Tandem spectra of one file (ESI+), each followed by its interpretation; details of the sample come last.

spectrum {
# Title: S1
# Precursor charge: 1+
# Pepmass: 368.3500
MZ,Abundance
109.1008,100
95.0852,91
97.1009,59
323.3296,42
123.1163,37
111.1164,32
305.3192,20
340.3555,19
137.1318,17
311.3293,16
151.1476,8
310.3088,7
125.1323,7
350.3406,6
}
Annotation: Best ion formula, uncertain: C23H46NO2+. Retention time: 2477 s.
Peak assignments: 350.3406 C23H44NO+ (loss of H2O); 340.3555 C22H46NO+ (loss of CO); 323.3296 C22H43O+ (loss of CH3NO); 311.3293 C21H43O+ (loss of C2H3NO); 310.3088 C20H40NO+ (loss of C3H6O); 305.3192 C22H41+ (loss of CH5NO2); 151.1476 C11H19+; 137.1318 C10H17+; 125.1323 C9H17+; 123.1163 C9H15+; 111.1164 C8H15+; 109.1008 C8H13+; 97.1009 C7H13+; 95.0852 C7H11+

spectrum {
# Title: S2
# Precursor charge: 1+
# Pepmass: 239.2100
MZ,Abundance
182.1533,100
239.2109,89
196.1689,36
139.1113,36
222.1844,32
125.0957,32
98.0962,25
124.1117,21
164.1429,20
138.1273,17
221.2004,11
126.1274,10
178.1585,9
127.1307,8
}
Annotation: Likely formula C14H26N2O ([M+H]+, ion C14H27N2O+). Retention time: 2675 s.
Peak assignments: 239.2109 C14H27N2O+ (precursor); 222.1844 C14H24NO+ (loss of NH3); 221.2004 C14H25N2+ (loss of H2O); 196.1689 C12H22NO+ (loss of C2H5N); 182.1533 C11H20NO+ (loss of C3H7N); 178.1585 C12H20N+ (loss of C2H7NO); 164.1429 C11H18N+ (loss of C3H9NO); 139.1113 C9H15O+; 138.1273 C9H16N+; 126.1274 C8H16N+; 125.0957 C8H13O+; 124.1117 C8H14N+; 98.0962 C6H12N+

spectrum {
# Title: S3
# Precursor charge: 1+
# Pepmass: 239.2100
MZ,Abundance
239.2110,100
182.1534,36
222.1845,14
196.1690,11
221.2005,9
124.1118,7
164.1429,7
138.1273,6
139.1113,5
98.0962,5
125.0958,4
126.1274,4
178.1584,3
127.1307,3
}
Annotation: Likely formula C14H26N2O ([M+H]+, ion C14H27N2O+). Retention time: 2610 s.
Peak assignments: 239.2110 C14H27N2O+ (precursor); 222.1845 C14H24NO+ (loss of NH3); 221.2005 C14H25N2+ (loss of H2O); 196.1690 C12H22NO+ (loss of C2H5N); 182.1534 C11H20NO+ (loss of C3H7N); 178.1584 C12H20N+ (loss of C2H7NO); 164.1429 C11H18N+ (loss of C3H9NO); 139.1113 C9H15O+; 138.1273 C9H16N+; 126.1274 C8H16N+; 125.0958 C8H13O+; 124.1118 C8H14N+; 98.0962 C6H12N+

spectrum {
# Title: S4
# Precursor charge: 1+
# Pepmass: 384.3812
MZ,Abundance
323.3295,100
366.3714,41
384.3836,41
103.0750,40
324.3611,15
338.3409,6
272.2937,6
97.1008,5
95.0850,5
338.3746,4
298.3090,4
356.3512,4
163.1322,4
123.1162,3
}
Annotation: Likely formula C24H49NO2 ([M+H]+, ion C24H50NO2+). Retention time: 2524 s.
Peak assignments: 384.3836 C24H50NO2+ (precursor); 366.3714 C24H48NO+ (loss of H2O); 338.3409 C22H44NO+ (loss of C2H6O); 324.3611 C22H46N+ (loss of C2H4O2); 323.3295 C22H43O+ (loss of C2H7NO); 298.3090 C19H40NO+ (loss of C5H10O); 272.2937 C17H38NO+; 103.0750 C5H11O2+; 97.1008 C7H13+; 95.0850 C7H11+

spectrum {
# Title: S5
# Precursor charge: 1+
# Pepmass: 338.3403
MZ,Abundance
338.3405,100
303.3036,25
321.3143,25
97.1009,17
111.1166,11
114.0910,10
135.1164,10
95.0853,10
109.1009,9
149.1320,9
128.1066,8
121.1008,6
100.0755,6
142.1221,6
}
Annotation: FA 22:1 amide, C22H43NO, [M+H]+ (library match). (fatty acid amide). Retention time: 2523 s.
Peak assignments: 338.3405 C22H44NO+ (precursor); 321.3143 C22H41O+ (loss of NH3); 303.3036 C22H39+ (loss of H2O + NH3); 149.1320 C11H17+; 142.1221 C8H16NO+; 135.1164 C10H15+; 128.1066 C7H14NO+; 121.1008 C9H13+; 114.0910 C6H12NO+; 111.1166 C8H15+; 109.1009 C8H13+; 97.1009 C7H13+

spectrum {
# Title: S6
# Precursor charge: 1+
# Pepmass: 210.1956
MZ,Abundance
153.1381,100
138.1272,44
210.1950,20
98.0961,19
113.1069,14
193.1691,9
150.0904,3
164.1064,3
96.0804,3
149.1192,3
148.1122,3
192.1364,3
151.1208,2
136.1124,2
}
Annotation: Likely formula C12H23N3 ([M+H]+, ion C12H24N3+). Retention time: 2652 s.
Peak assignments: 210.1950 C12H24N3+ (precursor); 193.1691 C12H21N2+ (loss of NH3); 153.1381 C9H17N2+ (loss of C3H7N); 138.1272 C9H16N+ (loss of C3H8N2); 113.1069 C6H13N2+ (loss of C6H11N); 98.0961 C6H12N+

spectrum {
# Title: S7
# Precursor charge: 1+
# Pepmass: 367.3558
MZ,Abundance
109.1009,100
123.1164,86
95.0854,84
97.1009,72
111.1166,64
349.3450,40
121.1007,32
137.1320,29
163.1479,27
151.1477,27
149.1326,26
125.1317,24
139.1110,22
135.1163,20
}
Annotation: Level 4: C24H46O2 | [M+H]+. Retention time: 2509 s.
Peak assignments: 349.3450 C24H45O+ (loss of H2O); 163.1479 C12H19+; 151.1477 C11H19+; 149.1326 C11H17+; 139.1110 C9H15O+; 137.1320 C10H17+; 135.1163 C10H15+; 125.1317 C9H17+; 123.1164 C9H15+; 121.1007 C9H13+; 111.1166 C8H15+; 109.1009 C8H13+; 97.1009 C7H13+; 95.0854 C7H11+

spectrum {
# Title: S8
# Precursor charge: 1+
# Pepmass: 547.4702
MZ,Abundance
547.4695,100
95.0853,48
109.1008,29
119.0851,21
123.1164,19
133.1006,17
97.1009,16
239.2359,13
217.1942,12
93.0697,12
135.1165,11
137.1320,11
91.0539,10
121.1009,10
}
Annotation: The ion is C35H63O4+. Likely class: Glycerolipids. Retention time: 2658 s.
Peak assignments: 547.4695 C35H63O4+ (precursor); 239.2359 C16H31O+; 217.1942 C16H25+; 137.1320 C10H17+; 135.1165 C10H15+; 133.1006 C10H13+; 123.1164 C9H15+; 121.1009 C9H13+; 119.0851 C9H11+; 109.1008 C8H13+; 97.1009 C7H13+; 95.0853 C7H11+; 93.0697 C7H9+; 91.0539 C7H7+

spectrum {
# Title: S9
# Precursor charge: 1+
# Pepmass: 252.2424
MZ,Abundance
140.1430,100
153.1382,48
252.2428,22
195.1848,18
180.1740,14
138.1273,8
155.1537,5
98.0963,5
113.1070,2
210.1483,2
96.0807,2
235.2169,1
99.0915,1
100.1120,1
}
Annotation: Likely formula C15H29N3 ([M+H]+, ion C15H30N3+). Retention time: 2673 s.
Peak assignments: 252.2428 C15H30N3+ (precursor); 195.1848 C12H23N2+ (loss of C3H7N); 180.1740 C12H22N+ (loss of C3H8N2); 155.1537 C9H19N2+ (loss of C6H11N); 153.1382 C9H17N2+ (loss of C6H13N); 140.1430 C9H18N+; 138.1273 C9H16N+; 98.0963 C6H12N+

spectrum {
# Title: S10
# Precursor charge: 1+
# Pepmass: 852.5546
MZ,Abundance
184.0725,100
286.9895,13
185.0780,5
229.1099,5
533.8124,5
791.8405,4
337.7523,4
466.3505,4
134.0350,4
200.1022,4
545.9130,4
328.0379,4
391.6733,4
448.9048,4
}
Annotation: [M+H]+ of PC 42:11, C50H78NO8P (rule-based lipid annotation). Only the total of carbons and double bonds is known. Retention time: 2780 s.
Peak assignments: 466.3505 C27H48NO5+; 184.0725 C5H15NO4P+

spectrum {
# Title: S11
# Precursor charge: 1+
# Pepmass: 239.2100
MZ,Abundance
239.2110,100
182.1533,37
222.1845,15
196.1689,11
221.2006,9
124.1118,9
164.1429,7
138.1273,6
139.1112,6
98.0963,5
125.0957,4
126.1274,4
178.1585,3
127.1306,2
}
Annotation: Likely formula C14H26N2O ([M+H]+, ion C14H27N2O+). Retention time: 2535 s.
Peak assignments: 239.2110 C14H27N2O+ (precursor); 222.1845 C14H24NO+ (loss of NH3); 221.2006 C14H25N2+ (loss of H2O); 196.1689 C12H22NO+ (loss of C2H5N); 182.1533 C11H20NO+ (loss of C3H7N); 178.1585 C12H20N+ (loss of C2H7NO); 164.1429 C11H18N+ (loss of C3H9NO); 139.1112 C9H15O+; 138.1273 C9H16N+; 126.1274 C8H16N+; 125.0957 C8H13O+; 124.1118 C8H14N+; 98.0963 C6H12N+

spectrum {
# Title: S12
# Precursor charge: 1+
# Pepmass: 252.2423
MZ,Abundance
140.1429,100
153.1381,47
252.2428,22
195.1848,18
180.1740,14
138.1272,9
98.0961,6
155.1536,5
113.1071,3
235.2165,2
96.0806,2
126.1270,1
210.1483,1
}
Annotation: Likely formula C15H29N3 ([M+H]+, ion C15H30N3+). Retention time: 2548 s.
Peak assignments: 252.2428 C15H30N3+ (precursor); 195.1848 C12H23N2+ (loss of C3H7N); 180.1740 C12H22N+ (loss of C3H8N2); 155.1536 C9H19N2+ (loss of C6H11N); 153.1381 C9H17N2+ (loss of C6H13N); 140.1429 C9H18N+; 138.1272 C9H16N+; 98.0961 C6H12N+

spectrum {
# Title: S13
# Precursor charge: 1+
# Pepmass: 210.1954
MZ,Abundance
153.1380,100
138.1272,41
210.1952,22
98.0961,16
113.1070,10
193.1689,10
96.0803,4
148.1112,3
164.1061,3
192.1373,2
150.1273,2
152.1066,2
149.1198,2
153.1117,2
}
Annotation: Likely formula C12H23N3 ([M+H]+, ion C12H24N3+). Retention time: 2714 s.
Peak assignments: 210.1952 C12H24N3+ (precursor); 193.1689 C12H21N2+ (loss of NH3); 153.1380 C9H17N2+ (loss of C3H7N); 138.1272 C9H16N+ (loss of C3H8N2); 113.1070 C6H13N2+ (loss of C6H11N); 98.0961 C6H12N+

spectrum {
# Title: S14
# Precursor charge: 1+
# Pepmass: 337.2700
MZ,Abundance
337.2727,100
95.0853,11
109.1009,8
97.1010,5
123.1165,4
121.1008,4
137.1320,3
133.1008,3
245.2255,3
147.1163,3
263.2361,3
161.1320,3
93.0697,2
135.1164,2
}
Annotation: The ion is C21H37O3+. Retention time: 2796 s.
Peak assignments: 337.2727 C21H37O3+ (precursor); 263.2361 C18H31O+ (loss of C3H6O2); 245.2255 C18H29+ (loss of C3H8O3); 161.1320 C12H17+; 147.1163 C11H15+; 137.1320 C10H17+; 135.1164 C10H15+; 133.1008 C10H13+; 123.1165 C9H15+; 121.1008 C9H13+; 109.1009 C8H13+; 97.1010 C7H13+; 95.0853 C7H11+; 93.0697 C7H9+

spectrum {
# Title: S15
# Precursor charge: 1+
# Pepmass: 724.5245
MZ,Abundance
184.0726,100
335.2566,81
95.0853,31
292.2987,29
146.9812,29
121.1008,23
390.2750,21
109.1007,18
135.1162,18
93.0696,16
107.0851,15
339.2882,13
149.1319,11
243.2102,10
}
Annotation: The ion is C41H75NO7P+. Likely class: Glycerophospholipids. Retention time: 2703 s.
Peak assignments: 390.2750 C20H41NO4P+; 339.2882 C21H39O3+; 335.2566 C21H35O3+; 292.2987 C20H38N+; 243.2102 C18H27+; 184.0726 C5H15NO4P+; 149.1319 C11H17+; 135.1162 C10H15+; 121.1008 C9H13+; 109.1007 C8H13+; 107.0851 C8H11+; 95.0853 C7H11+; 93.0696 C7H9+

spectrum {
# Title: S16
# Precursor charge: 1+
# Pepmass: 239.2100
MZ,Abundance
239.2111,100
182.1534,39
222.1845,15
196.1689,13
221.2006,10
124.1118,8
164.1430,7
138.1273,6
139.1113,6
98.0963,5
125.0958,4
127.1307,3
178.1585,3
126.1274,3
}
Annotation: Likely formula C14H26N2O ([M+H]+, ion C14H27N2O+). Retention time: 2736 s.
Peak assignments: 239.2111 C14H27N2O+ (precursor); 222.1845 C14H24NO+ (loss of NH3); 221.2006 C14H25N2+ (loss of H2O); 196.1689 C12H22NO+ (loss of C2H5N); 182.1534 C11H20NO+ (loss of C3H7N); 178.1585 C12H20N+ (loss of C2H7NO); 164.1430 C11H18N+ (loss of C3H9NO); 139.1113 C9H15O+; 138.1273 C9H16N+; 126.1274 C8H16N+; 125.0958 C8H13O+; 124.1118 C8H14N+; 98.0963 C6H12N+

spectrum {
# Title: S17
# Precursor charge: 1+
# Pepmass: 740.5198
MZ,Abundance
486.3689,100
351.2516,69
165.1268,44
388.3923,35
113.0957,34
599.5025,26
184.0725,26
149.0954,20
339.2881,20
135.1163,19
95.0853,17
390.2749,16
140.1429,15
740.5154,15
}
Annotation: The ion is C41H75NO8P+. Likely class: Glycerophospholipids. Retention time: 2686 s.
Peak assignments: 740.5154 C41H75NO8P+ (precursor); 599.5025 C39H67O4+; 486.3689 C27H53NO4P+; 390.2749 C20H41NO4P+; 388.3923 C27H50N+; 351.2516 C21H35O4+; 339.2881 C21H39O3+; 184.0725 C5H15NO4P+; 165.1268 C11H17O+; 149.0954 C10H13O+; 140.1429 C9H18N+; 135.1163 C10H15+; 113.0957 C7H13O+; 95.0853 C7H11+

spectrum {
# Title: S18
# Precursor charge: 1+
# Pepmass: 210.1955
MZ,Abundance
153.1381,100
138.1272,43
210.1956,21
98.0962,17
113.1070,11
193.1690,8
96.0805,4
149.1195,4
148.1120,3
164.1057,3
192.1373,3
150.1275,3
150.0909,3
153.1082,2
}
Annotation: Likely formula C12H23N3 ([M+H]+, ion C12H24N3+). Retention time: 2522 s.
Peak assignments: 210.1956 C12H24N3+ (precursor); 193.1690 C12H21N2+ (loss of NH3); 153.1381 C9H17N2+ (loss of C3H7N); 138.1272 C9H16N+ (loss of C3H8N2); 113.1070 C6H13N2+ (loss of C6H11N); 98.0962 C6H12N+; 96.0805 C6H10N+

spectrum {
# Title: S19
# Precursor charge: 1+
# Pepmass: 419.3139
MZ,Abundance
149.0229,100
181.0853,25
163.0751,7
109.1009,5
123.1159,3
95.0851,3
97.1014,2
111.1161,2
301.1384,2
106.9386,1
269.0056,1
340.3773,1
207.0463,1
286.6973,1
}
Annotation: Best ion formula, uncertain: C26H43O4+. Retention time: 2555 s.
Peak assignments: 181.0853 C10H13O3+; 163.0751 C10H11O2+; 149.0229 C8H5O3+; 109.1009 C8H13+

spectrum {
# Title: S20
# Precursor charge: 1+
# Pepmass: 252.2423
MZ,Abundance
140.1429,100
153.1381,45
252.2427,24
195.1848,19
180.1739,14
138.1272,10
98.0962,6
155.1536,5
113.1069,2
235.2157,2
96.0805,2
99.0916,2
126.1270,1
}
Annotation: Likely formula C15H29N3 ([M+H]+, ion C15H30N3+). Retention time: 2609 s.
Peak assignments: 252.2427 C15H30N3+ (precursor); 195.1848 C12H23N2+ (loss of C3H7N); 180.1739 C12H22N+ (loss of C3H8N2); 155.1536 C9H19N2+ (loss of C6H11N); 153.1381 C9H17N2+ (loss of C6H13N); 140.1429 C9H18N+; 138.1272 C9H16N+; 98.0962 C6H12N+

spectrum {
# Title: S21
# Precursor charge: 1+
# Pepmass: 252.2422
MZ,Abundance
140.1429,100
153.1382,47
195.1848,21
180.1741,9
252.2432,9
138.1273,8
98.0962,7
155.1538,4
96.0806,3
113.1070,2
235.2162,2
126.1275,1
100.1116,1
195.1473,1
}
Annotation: Likely formula C15H29N3 ([M+H]+, ion C15H30N3+). Retention time: 2490 s.
Peak assignments: 252.2432 C15H30N3+ (precursor); 195.1848 C12H23N2+ (loss of C3H7N); 180.1741 C12H22N+ (loss of C3H8N2); 155.1538 C9H19N2+ (loss of C6H11N); 153.1382 C9H17N2+ (loss of C6H13N); 140.1429 C9H18N+; 138.1273 C9H16N+; 98.0962 C6H12N+

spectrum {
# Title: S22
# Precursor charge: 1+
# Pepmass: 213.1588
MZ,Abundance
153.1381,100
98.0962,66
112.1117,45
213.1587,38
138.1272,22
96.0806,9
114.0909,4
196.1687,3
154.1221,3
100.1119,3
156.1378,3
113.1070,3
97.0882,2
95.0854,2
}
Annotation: Likely formula C11H20N2O2 ([M+H]+, ion C11H21N2O2+). Retention time: 2682 s.
Peak assignments: 213.1587 C11H21N2O2+ (precursor); 153.1381 C9H17N2+ (loss of C2H4O2); 138.1272 C9H16N+ (loss of C2H5NO2); 114.0909 C6H12NO+ (loss of C5H9NO); 112.1117 C7H14N+; 98.0962 C6H12N+; 96.0806 C6H10N+

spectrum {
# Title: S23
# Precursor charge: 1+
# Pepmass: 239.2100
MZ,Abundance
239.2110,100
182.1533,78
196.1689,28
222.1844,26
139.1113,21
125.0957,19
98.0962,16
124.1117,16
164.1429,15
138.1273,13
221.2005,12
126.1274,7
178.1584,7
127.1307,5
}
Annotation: Likely formula C14H26N2O ([M+H]+, ion C14H27N2O+). Retention time: 2807 s.
Peak assignments: 239.2110 C14H27N2O+ (precursor); 222.1844 C14H24NO+ (loss of NH3); 221.2005 C14H25N2+ (loss of H2O); 196.1689 C12H22NO+ (loss of C2H5N); 182.1533 C11H20NO+ (loss of C3H7N); 178.1584 C12H20N+ (loss of C2H7NO); 164.1429 C11H18N+ (loss of C3H9NO); 139.1113 C9H15O+; 138.1273 C9H16N+; 126.1274 C8H16N+; 125.0957 C8H13O+; 124.1117 C8H14N+; 98.0962 C6H12N+

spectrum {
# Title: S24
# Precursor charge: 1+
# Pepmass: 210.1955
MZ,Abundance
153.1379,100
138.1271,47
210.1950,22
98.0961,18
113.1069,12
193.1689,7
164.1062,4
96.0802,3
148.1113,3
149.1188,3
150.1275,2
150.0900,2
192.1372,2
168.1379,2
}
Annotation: Likely formula C12H23N3 ([M+H]+, ion C12H24N3+). Retention time: 2586 s.
Peak assignments: 210.1950 C12H24N3+ (precursor); 193.1689 C12H21N2+ (loss of NH3); 153.1379 C9H17N2+ (loss of C3H7N); 138.1271 C9H16N+ (loss of C3H8N2); 113.1069 C6H13N2+ (loss of C6H11N); 98.0961 C6H12N+

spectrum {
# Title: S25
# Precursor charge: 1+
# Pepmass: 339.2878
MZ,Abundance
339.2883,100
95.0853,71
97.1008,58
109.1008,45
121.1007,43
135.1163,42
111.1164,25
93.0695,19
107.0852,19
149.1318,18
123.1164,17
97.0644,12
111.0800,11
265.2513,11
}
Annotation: The ion is C21H39O3+. Retention time: 2695 s.
Peak assignments: 339.2883 C21H39O3+ (precursor); 265.2513 C18H33O+ (loss of C3H6O2); 149.1318 C11H17+; 135.1163 C10H15+; 123.1164 C9H15+; 121.1007 C9H13+; 111.1164 C8H15+; 111.0800 C7H11O+; 109.1008 C8H13+; 107.0852 C8H11+; 97.1008 C7H13+; 97.0644 C6H9O+; 95.0853 C7H11+; 93.0695 C7H9+

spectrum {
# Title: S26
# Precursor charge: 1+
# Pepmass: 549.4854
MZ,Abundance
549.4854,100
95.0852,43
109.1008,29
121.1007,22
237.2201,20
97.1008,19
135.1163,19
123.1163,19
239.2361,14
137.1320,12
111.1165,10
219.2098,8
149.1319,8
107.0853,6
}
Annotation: Likely formula C35H66O5 ([M+H-H2O]+, ion C35H65O4+). Likely class: Glycerolipids. Retention time: 2767 s.
Peak assignments: 549.4854 C35H65O4+ (precursor); 239.2361 C16H31O+; 237.2201 C16H29O+; 219.2098 C16H27+; 149.1319 C11H17+; 137.1320 C10H17+; 135.1163 C10H15+; 123.1163 C9H15+; 121.1007 C9H13+; 111.1165 C8H15+; 109.1008 C8H13+; 107.0853 C8H11+; 97.1008 C7H13+; 95.0852 C7H11+

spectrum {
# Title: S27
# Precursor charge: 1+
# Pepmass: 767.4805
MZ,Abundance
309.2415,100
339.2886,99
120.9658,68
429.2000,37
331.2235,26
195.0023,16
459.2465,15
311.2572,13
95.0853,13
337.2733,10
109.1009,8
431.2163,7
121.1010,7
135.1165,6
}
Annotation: Likely formula C40H73O10P ([M+Na]+, ion C40H73NaO10P+). Likely class: Glycerophospholipids. Retention time: 2545 s.
Peak assignments: 459.2465 C21H41NaO7P+; 339.2886 C21H39O3+; 337.2733 C21H37O3+; 331.2235 C19H32NaO3+; 311.2572 C19H35O3+; 309.2415 C19H33O3+; 195.0023 C3H9NaO6P+; 135.1165 C10H15+; 121.1010 C9H13+; 109.1009 C8H13+; 95.0853 C7H11+

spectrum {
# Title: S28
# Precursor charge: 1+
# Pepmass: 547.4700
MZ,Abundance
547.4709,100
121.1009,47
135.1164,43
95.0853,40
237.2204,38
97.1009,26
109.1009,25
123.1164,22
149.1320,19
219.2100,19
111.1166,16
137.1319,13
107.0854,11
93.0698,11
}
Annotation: Likely formula C35H64O5 ([M+H-H2O]+, ion C35H63O4+). Likely class: Glycerolipids. Retention time: 2495 s.
Peak assignments: 547.4709 C35H63O4+ (precursor); 237.2204 C16H29O+; 219.2100 C16H27+; 149.1320 C11H17+; 137.1319 C10H17+; 135.1164 C10H15+; 123.1164 C9H15+; 121.1009 C9H13+; 111.1166 C8H15+; 109.1009 C8H13+; 107.0854 C8H11+; 97.1009 C7H13+; 95.0853 C7H11+; 93.0698 C7H9+

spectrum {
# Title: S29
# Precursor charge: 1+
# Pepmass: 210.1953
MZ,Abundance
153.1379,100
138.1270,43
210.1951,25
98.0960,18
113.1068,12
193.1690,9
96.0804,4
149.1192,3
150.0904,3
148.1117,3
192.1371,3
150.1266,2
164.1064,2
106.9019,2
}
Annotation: Likely formula C12H23N3 ([M+H]+, ion C12H24N3+). Retention time: 2779 s.
Peak assignments: 210.1951 C12H24N3+ (precursor); 193.1690 C12H21N2+ (loss of NH3); 153.1379 C9H17N2+ (loss of C3H7N); 138.1270 C9H16N+ (loss of C3H8N2); 113.1068 C6H13N2+ (loss of C6H11N); 98.0960 C6H12N+; 96.0804 C6H10N+

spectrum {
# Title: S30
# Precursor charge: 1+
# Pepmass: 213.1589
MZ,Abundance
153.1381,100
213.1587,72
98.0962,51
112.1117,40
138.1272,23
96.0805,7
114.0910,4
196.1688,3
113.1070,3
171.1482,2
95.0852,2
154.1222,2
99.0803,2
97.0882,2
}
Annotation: Likely formula C11H20N2O2 ([M+H]+, ion C11H21N2O2+). Retention time: 2507 s.
Peak assignments: 213.1587 C11H21N2O2+ (precursor); 153.1381 C9H17N2+ (loss of C2H4O2); 138.1272 C9H16N+ (loss of C2H5NO2); 112.1117 C7H14N+; 98.0962 C6H12N+; 96.0805 C6H10N+

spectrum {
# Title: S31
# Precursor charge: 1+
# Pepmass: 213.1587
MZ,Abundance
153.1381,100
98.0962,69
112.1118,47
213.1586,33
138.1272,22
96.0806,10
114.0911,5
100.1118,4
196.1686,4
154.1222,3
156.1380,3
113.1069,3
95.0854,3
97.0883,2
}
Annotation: Likely formula C11H20N2O2 ([M+H]+, ion C11H21N2O2+). Retention time: 2611 s.
Peak assignments: 213.1586 C11H21N2O2+ (precursor); 153.1381 C9H17N2+ (loss of C2H4O2); 138.1272 C9H16N+ (loss of C2H5NO2); 114.0911 C6H12NO+ (loss of C5H9NO); 112.1118 C7H14N+; 98.0962 C6H12N+; 96.0806 C6H10N+

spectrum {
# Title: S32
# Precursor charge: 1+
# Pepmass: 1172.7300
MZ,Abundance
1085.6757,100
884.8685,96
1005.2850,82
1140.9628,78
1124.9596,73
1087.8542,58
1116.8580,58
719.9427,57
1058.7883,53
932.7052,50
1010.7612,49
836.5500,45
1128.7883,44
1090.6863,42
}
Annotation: No annotation. Retention time: 2641 s.

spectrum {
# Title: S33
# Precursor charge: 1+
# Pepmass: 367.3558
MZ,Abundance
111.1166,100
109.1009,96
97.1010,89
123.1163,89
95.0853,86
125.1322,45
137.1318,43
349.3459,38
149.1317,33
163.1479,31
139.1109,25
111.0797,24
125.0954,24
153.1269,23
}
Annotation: Likely formula C24H46O2 ([M+H]+, ion C24H47O2+). Retention time: 2577 s.
Peak assignments: 349.3459 C24H45O+ (loss of H2O); 163.1479 C12H19+; 153.1269 C10H17O+; 149.1317 C11H17+; 139.1109 C9H15O+; 137.1318 C10H17+; 125.1322 C9H17+; 125.0954 C8H13O+; 123.1163 C9H15+; 111.1166 C8H15+; 111.0797 C7H11O+; 109.1009 C8H13+; 97.1010 C7H13+; 95.0853 C7H11+

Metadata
Sample origin: Homo sapiens
Instrument: LTQ Orbitrap Velos
Preparation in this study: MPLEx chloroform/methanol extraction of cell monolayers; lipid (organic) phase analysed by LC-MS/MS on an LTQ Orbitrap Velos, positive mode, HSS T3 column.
Material: primary human airway epithelial cells
Treatment: icMERS-CoV infection
Time: 24 h
Method: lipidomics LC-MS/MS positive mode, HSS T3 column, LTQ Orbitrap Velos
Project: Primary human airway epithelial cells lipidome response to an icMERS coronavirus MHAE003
